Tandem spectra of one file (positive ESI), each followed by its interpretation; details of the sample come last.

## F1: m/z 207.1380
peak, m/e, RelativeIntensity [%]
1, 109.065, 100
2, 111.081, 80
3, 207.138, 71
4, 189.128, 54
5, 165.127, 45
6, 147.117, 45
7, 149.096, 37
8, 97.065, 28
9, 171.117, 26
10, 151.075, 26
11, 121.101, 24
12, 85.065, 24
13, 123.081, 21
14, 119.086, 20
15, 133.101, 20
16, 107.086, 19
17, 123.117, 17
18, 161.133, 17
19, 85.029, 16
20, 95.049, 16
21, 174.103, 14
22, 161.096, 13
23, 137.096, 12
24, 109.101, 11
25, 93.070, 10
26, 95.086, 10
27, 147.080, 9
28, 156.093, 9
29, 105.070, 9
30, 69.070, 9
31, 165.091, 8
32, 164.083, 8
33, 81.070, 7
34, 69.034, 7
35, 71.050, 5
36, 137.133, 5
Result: Composition C13H19O2+; not identified further. It comes off at 521 s.
Annotated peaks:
207.138 C13H19O2+ precursor
189.128 C13H17O+ (H2O lost)
174.103 C12H14O+•
171.117 C13H15+ (2 H2O lost)
165.127 C11H17O+ (C2H2O lost)
165.091 C10H13O2+ (C3H6 lost)
161.133 C12H17+ (CH2O2 lost)
161.096 C11H13O+ (C2H6O lost)
151.075 C9H11O2+ (C4H8 lost)
149.096 C10H13O+ (C3H6O lost)
147.117 C11H15+ (C2H4O2 lost)
147.080 C10H11O+ (C3H8O lost)
137.133 C10H17+ (C3H2O2 lost)
137.096 C9H13O+ (C4H6O lost)
133.101 C10H13+ (C3H6O2 lost)
123.117 C9H15+ (C4H4O2 lost)
123.081 C8H11O+ (C5H8O lost)
121.101 C9H13+ (C4H6O2 lost)
119.086 C9H11+ (C4H8O2 lost)
111.081 C7H11O+ (C6H8O lost)
109.101 C8H13+ (C5H6O2 lost)
109.065 C7H9O+ (C6H10O lost)
107.086 C8H11+
105.070 C8H9+
97.065 C6H9O+
95.086 C7H11+
95.049 C6H7O+
93.070 C7H9+
85.065 C5H9O+
85.029 C4H5O2+
81.070 C6H9+
71.050 C4H7O+
69.070 C5H9+
69.034 C4H5O+
Chance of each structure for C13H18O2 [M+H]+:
4-Oxo-b-ionone, CC(=O)C=CC1=C(C)C(=O)CCC1(C)C (0.06)
CC1=CCC2(O1)C(C)=CC(=O)CC2(C)C (0.04)
3,5,5-trimethyl-4-[(E)-3-oxobut-1-enyl]cyclohex-3-en-1-one, CC(=O)C=CC1=C(C)CC(=O)CC1(C)C (0.04)
something else (0.86)

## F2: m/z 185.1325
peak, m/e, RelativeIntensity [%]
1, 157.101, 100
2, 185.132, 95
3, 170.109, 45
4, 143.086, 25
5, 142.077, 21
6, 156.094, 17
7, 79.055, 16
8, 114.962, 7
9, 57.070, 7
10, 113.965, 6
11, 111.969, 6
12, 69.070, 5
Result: Composition C14H17+; not identified further. It comes off at 521 s.
Annotated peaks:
185.132 C14H17+ precursor
170.109 C13H14+•
157.101 C12H13+ (C2H4 lost)
156.094 C12H12+•
143.086 C11H11+ (C3H6 lost)
142.077 C11H10+•
79.055 C6H7+
69.070 C5H9+
57.070 C4H9+
Chance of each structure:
Chamazulene, CCc1ccc(C)c2ccc(C)c-2c1 as [M+H]+ (0.30)
CC1=CC2=C(C)C3(CC3)C(C)C(O)C2=C1 as [M+H-H2O]+ (0.04)
something else (0.66)

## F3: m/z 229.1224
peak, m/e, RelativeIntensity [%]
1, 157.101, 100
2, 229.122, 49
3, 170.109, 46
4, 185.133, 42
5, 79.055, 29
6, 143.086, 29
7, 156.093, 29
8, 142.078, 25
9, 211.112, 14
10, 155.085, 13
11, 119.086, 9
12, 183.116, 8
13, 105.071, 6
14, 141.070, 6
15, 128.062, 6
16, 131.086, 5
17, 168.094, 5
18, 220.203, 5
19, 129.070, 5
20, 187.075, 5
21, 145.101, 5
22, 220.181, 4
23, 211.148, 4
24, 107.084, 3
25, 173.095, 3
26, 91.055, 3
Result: Composition C15H17O2+; not identified further. It comes off at 522 s.
Annotated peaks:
229.122 C15H17O2+ precursor
211.112 C15H15O+ (H2O lost)
187.075 C12H11O2+ (C3H6 lost)
185.133 C14H17+ (CO2 lost)
183.116 C14H15+ (CH2O2 lost)
170.109 C13H14+•
157.101 C12H13+ (C3H4O2 lost)
156.093 C12H12+•
155.085 C12H11+ (C3H6O2 lost)
145.101 C11H13+ (C4H4O2 lost)
143.086 C11H11+ (C4H6O2 lost)
142.078 C11H10+•
141.070 C11H9+ (C4H8O2 lost)
131.086 C10H11+ (C5H6O2 lost)
129.070 C10H9+
119.086 C9H11+
105.071 C8H9+
79.055 C6H7+

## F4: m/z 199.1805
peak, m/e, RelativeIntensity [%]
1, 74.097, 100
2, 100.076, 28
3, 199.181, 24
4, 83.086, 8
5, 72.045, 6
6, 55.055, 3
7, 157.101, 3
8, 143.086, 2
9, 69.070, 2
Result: C11H23N2O+; most likely C11H22N2O as [M+H]+. No structure assigned. Likely class: Organic carbonic acids and derivatives. It comes off at 523 s.
Annotated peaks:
199.181 C11H23N2O+ precursor
100.076 C5H10NO+ (C6H13N lost)
83.086 C6H11+
74.097 C4H12N+
72.045 C3H6NO+
Chance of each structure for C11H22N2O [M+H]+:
3-cyclohexyl-1,1-diethylurea, CCN(CC)C(=O)NC1CCCCC1 (0.20)
something else (0.80)

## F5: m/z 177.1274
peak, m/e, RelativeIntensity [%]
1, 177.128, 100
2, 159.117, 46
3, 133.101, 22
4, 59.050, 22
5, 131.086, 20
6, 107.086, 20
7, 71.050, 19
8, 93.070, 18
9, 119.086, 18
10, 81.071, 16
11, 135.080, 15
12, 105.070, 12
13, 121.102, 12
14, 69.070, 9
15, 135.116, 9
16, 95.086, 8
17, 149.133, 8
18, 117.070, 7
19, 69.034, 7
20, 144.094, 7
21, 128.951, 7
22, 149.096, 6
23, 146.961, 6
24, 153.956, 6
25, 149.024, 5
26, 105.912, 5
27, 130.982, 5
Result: Composition C12H17O+; not identified further. It comes off at 523 s.
Annotated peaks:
177.128 C12H17O+ precursor
159.117 C12H15+ (H2O lost)
149.133 C11H17+ (CO lost)
149.096 C10H13O+ (C2H4 lost)
144.094 C11H12+•
135.116 C10H15+ (C2H2O lost)
135.080 C9H11O+ (C3H6 lost)
133.101 C10H13+ (C2H4O lost)
131.086 C10H11+ (C2H6O lost)
121.102 C9H13+ (C3H4O lost)
119.086 C9H11+ (C3H6O lost)
117.070 C9H9+ (C3H8O lost)
107.086 C8H11+ (C4H6O lost)
105.070 C8H9+ (C4H8O lost)
95.086 C7H11+ (C5H6O lost)
93.070 C7H9+ (C5H8O lost)
81.071 C6H9+ (C6H8O lost)
71.050 C4H7O+
69.070 C5H9+
69.034 C4H5O+
59.050 C3H7O+

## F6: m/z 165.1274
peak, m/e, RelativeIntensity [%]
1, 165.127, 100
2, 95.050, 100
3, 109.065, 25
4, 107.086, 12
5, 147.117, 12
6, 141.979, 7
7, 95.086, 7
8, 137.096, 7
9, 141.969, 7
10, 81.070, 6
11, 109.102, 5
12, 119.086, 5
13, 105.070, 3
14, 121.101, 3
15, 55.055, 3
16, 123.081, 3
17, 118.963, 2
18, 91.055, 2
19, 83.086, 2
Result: Composition C11H17O+; not identified further. It comes off at 525 s.
Annotated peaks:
165.127 C11H17O+ precursor
147.117 C11H15+ (H2O lost)
137.096 C9H13O+ (C2H4 lost)
119.086 C9H11+ (C2H6O lost)
109.102 C8H13+ (C3H4O lost)
109.065 C7H9O+ (C4H8 lost)
107.086 C8H11+ (C3H6O lost)
95.086 C7H11+ (C4H6O lost)
95.050 C6H7O+ (C5H10 lost)
81.070 C6H9+ (C5H8O lost)

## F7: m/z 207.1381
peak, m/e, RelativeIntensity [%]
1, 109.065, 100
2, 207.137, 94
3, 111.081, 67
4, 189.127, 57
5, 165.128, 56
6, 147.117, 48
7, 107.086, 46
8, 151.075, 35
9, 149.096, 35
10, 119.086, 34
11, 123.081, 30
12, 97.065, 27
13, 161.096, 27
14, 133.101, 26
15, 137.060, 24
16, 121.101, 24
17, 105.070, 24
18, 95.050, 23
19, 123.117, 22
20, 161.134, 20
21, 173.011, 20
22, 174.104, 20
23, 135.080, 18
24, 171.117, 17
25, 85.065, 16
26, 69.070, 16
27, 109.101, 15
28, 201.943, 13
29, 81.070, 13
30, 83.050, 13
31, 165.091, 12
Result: Composition C13H19O2+; not identified further. It comes off at 527 s.
Annotated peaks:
207.137 C13H19O2+ precursor
189.127 C13H17O+ (H2O lost)
174.104 C12H14O+•
171.117 C13H15+ (2 H2O lost)
165.128 C11H17O+ (C2H2O lost)
165.091 C10H13O2+ (C3H6 lost)
161.134 C12H17+ (CH2O2 lost)
161.096 C11H13O+ (C2H6O lost)
151.075 C9H11O2+ (C4H8 lost)
149.096 C10H13O+ (C3H6O lost)
147.117 C11H15+ (C2H4O2 lost)
137.060 C8H9O2+ (C5H10 lost)
135.080 C9H11O+ (C4H8O lost)
133.101 C10H13+ (C3H6O2 lost)
123.117 C9H15+ (C4H4O2 lost)
123.081 C8H11O+ (C5H8O lost)
121.101 C9H13+ (C4H6O2 lost)
119.086 C9H11+ (C4H8O2 lost)
111.081 C7H11O+ (C6H8O lost)
109.101 C8H13+ (C5H6O2 lost)
109.065 C7H9O+ (C6H10O lost)
107.086 C8H11+
105.070 C8H9+
97.065 C6H9O+
95.050 C6H7O+
85.065 C5H9O+
83.050 C5H7O+
81.070 C6H9+
69.070 C5H9+
Chance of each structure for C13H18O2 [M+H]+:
4-Oxo-b-ionone, CC(=O)C=CC1=C(C)C(=O)CCC1(C)C (0.06)
CC1=CCC2(O1)C(C)=CC(=O)CC2(C)C (0.04)
3,5,5-trimethyl-4-[(E)-3-oxobut-1-enyl]cyclohex-3-en-1-one, CC(=O)C=CC1=C(C)CC(=O)CC1(C)C (0.04)
something else (0.86)

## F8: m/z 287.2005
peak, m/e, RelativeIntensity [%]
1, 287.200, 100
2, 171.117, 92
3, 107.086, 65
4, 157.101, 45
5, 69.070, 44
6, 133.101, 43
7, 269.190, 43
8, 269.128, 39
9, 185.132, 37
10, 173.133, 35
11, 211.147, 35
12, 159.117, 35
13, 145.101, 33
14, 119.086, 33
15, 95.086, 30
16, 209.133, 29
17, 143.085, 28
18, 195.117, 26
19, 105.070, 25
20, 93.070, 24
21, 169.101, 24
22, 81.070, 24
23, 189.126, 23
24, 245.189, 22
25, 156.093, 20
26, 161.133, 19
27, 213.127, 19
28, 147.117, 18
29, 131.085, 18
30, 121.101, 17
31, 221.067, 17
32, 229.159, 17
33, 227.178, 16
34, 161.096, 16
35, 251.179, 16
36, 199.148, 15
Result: Composition C19H27O2+; not identified further. It comes off at 527 s.
Annotated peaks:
287.200 C19H27O2+ precursor
269.190 C19H25O+ (H2O lost)
229.159 C16H21O+ (C3H6O lost)
213.127 C15H17O+ (C4H10O lost)
209.133 C16H17+ (C3H10O2 lost)
199.148 C15H19+ (C4H8O2 lost)
185.132 C14H17+
173.133 C13H17+
171.117 C13H15+
169.101 C13H13+
161.133 C12H17+
161.096 C11H13O+
159.117 C12H15+
157.101 C12H13+
156.093 C12H12+•
147.117 C11H15+
145.101 C11H13+
143.085 C11H11+
133.101 C10H13+
131.085 C10H11+
121.101 C9H13+
119.086 C9H11+
107.086 C8H11+
105.070 C8H9+
95.086 C7H11+
93.070 C7H9+
81.070 C6H9+
69.070 C5H9+

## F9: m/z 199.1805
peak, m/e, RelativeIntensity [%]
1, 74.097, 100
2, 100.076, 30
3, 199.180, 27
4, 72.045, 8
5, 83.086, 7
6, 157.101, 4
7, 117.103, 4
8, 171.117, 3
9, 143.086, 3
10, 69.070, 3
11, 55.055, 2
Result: C11H23N2O+; most likely C11H22N2O as [M+H]+. No structure assigned. It comes off at 529 s.
Annotated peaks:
199.180 C11H23N2O+ precursor
100.076 C5H10NO+ (C6H13N lost)
83.086 C6H11+
74.097 C4H12N+
72.045 C3H6NO+
Chance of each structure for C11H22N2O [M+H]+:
3-cyclohexyl-1,1-diethylurea, CCN(CC)C(=O)NC1CCCCC1 (0.20)
something else (0.80)

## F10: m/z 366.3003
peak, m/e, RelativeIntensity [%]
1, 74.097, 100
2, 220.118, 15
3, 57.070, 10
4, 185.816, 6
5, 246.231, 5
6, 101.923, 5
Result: Composition C22H40NO3+; not identified further. It comes off at 531 s.
Annotated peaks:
74.097 C4H12N+
57.070 C4H9+

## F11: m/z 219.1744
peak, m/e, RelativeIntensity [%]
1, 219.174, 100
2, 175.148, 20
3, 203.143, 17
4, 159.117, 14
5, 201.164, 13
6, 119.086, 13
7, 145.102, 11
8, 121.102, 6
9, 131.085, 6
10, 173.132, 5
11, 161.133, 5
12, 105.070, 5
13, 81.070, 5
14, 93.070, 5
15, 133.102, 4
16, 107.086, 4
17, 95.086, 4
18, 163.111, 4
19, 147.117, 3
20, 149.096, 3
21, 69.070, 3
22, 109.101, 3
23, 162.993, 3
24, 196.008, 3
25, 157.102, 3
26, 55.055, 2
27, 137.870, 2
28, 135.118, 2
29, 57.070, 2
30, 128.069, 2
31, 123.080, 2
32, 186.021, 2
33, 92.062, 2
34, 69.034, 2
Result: Composition C15H23O+; not identified further. It comes off at 532 s.
Annotated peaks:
219.174 C15H23O+ precursor
203.143 C14H19O+ (CH4 lost)
201.164 C15H21+ (H2O lost)
175.148 C13H19+ (C2H4O lost)
173.132 C13H17+ (C2H6O lost)
163.111 C11H15O+ (C4H8 lost)
161.133 C12H17+ (C3H6O lost)
159.117 C12H15+ (C3H8O lost)
157.102 C12H13+ (C3H10O lost)
149.096 C10H13O+ (C5H10 lost)
147.117 C11H15+ (C4H8O lost)
145.102 C11H13+ (C4H10O lost)
135.118 C10H15+ (C5H8O lost)
133.102 C10H13+ (C5H10O lost)
131.085 C10H11+ (C5H12O lost)
121.102 C9H13+ (C6H10O lost)
119.086 C9H11+
109.101 C8H13+
107.086 C8H11+
105.070 C8H9+
95.086 C7H11+
93.070 C7H9+
92.062 C7H8+•
81.070 C6H9+
69.070 C5H9+
69.034 C4H5O+
57.070 C4H9+
55.055 C4H7+

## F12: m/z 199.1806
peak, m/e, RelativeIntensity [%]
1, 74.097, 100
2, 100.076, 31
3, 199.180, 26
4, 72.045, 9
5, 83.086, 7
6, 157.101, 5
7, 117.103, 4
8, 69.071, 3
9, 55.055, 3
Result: C11H23N2O+; most likely C11H22N2O as [M+H]+. No structure assigned. Likely class: Organic carbonic acids and derivatives. It comes off at 534 s.
Annotated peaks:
199.180 C11H23N2O+ precursor
100.076 C5H10NO+ (C6H13N lost)
83.086 C6H11+
74.097 C4H12N+
72.045 C3H6NO+
Chance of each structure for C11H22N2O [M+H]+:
3-cyclohexyl-1,1-diethylurea, CCN(CC)C(=O)NC1CCCCC1 (0.20)
something else (0.80)

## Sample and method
Source: Synechocystis sp. PCC 6803 substr. GT-T
Instrument: Q Exactive HF
Setting: shaking flask culture
Material: culture supernatant
Extract: solid phase extraction
Data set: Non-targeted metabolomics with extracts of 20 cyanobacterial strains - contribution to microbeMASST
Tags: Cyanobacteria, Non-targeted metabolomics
